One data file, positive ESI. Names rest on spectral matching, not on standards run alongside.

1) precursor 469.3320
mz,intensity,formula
97.065,18,C6H9O+
163.039,12,C9H7O3+
187.148,7,C14H19+
189.164,5,C14H21+
203.180,6,C15H23+
215.070,19,C13H11O3+
217.159,6,C15H21O+
235.170,9,C15H23O2+
259.069,5,
259.096,100,C15H15O4+
260.099,8,
272.226,4,
277.107,58,
405.317,8,
423.325,6,C29H43O2+ loss of CH2O2
433.311,5,C30H41O2+ loss of 2 H2O
451.321,8,C30H43O3+ loss of H2O
469.329,21,C30H45O4+ precursor
What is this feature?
Ion formula C30H45O4+; adduct and structure open. Eluted at 340 s.
Possible structures (probability): 3-oxoglycyrrhetinic acid, CC1(C(=O)O)CCC2(C)CCC3(C)C(=CC(=O)C4C5(C)CCC(=O)C(C)(C)C5CCC43C)C2C1 as [M+H]+ (0.15) | CC1CCC2(C(=O)O)CCC3(C)C(=CCC4C5(C)CCC(=O)C(C)(CO)C5CCC43C)C2C1(C)O as [M+H-H2O]+ (0.05) | Liquidambaric lactone, CC1(C)CCC23CCC4(C)C5(C)CCC6C(C)(C)C(=O)CCC6(C)C5C5OC5C4(OC2=O)C3C1 as [M+H]+ (0.04) | 1-oxo-3beta,23-dihydroxyolean-12-en-28-oic acid, CC1(C)CCC2(C(=O)O)CCC3(C)C(=CCC4C5(C)C(=O)CC(O)C(C)(CO)C5CCC43C)C2C1 as [M+H-H2O]+ (0.04) | something else (0.72)

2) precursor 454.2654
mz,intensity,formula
57.034,4,
69.034,23,C4H5O+
85.029,33,C4H5O2+
87.045,42,C4H7O2+
97.029,35,C5H5O2+
115.039,92,C5H7O3+
127.039,11,C6H7O3+
133.050,100,C5H9O4+
139.075,4,
145.050,23,C6H9O4+
150.076,18,C5H12NO4+
153.128,4,
209.104,3,
209.153,4,
337.973,6,
338.009,7,
397.884,3,
412.885,3,
What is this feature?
C20H40NO10+; most likely C20H36O10 as [M+NH4]+. No structure assigned. Class: Fatty Acyls. Eluted at 342 s.

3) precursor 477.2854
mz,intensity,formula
81.034,27,C5H5O+
83.086,21,C6H11+
95.049,18,C6H7O+
125.096,25,C8H13O+
147.117,20,C11H15+
175.112,18,C12H15O+
189.112,25,C9H17O4+
193.122,54,C12H17O2+
211.132,21,C12H19O3+
233.154,20,C15H21O2+
267.159,50,C15H23O4+
273.148,22,C17H21O3+
349.215,18,
367.227,65,C24H31O3+
385.237,100,C24H33O4+ loss of C3H8O3
403.248,34,C24H35O5+ loss of C3H6O2
459.274,94,C27H39O6+ loss of H2O
477.285,77,C27H41O7+ precursor
What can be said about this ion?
Ion formula C27H41O7+; adduct and structure open. Eluted at 356 s.

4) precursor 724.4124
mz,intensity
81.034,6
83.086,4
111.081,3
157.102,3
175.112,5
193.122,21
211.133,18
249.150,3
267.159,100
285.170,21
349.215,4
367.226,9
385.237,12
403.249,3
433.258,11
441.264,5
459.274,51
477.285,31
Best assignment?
Not annotated. Eluted at 357 s.

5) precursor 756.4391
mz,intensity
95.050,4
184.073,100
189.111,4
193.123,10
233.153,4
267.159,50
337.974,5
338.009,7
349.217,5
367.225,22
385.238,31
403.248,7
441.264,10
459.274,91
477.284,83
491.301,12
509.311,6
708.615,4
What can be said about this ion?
Unassigned. Eluted at 357 s.

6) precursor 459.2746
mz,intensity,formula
81.034,27,C5H5O+
83.086,12,C6H11+
93.070,7,C7H9+
95.050,10,C6H7O+
97.102,8,C7H13+
97.941,7,
121.065,6,C8H9O+
175.111,16,C12H15O+
193.122,35,C12H17O2+
273.149,11,C17H21O3+
339.231,10,
349.215,24,
352.327,6,
367.227,46,C24H31O3+ loss of C3H8O3
385.237,37,C24H33O4+ loss of C3H6O2
386.175,7,
441.267,8,
459.274,100,C27H39O6+ precursor
Which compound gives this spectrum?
Ion formula C27H39O6+; adduct and structure open. Eluted at 357 s.

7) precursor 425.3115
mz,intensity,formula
57.034,6,C3H5O+
59.050,100,C3H7O+
65.061,2,
81.995,2,
99.081,2,
101.097,4,
115.075,2,C6H11O2+
117.091,49,C6H13O2+
175.133,15,C9H19O3+
326.021,3,
338.062,6,
338.096,3,
368.022,2,
Identity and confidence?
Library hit: PPG (7); C21H44O8; [M+H]+; CC(O)COC(C)COC(C)COC(C)COC(C)COC(C)COC(C)CO. (Organooxygen compounds). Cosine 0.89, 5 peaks. Eluted at 369 s.

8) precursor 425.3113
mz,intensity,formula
57.034,7,C3H5O+
59.050,100,C3H7O+
99.081,4,C6H11O+
101.097,4,
115.076,3,C6H11O2+
117.091,44,C6H13O2+
175.133,11,C9H19O3+
233.176,2,C12H25O4+
Which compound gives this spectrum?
Level 2: PPG (7) | C21H44O8 | [M+H]+ | CC(O)COC(C)COC(C)COC(C)COC(C)COC(C)COC(C)CO. (Organic oxygen compounds / Organooxygen compounds). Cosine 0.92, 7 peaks. Eluted at 370 s.

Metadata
Organism or sample type: Plumeria rubra
Instrument: Orbitrap Fusion
This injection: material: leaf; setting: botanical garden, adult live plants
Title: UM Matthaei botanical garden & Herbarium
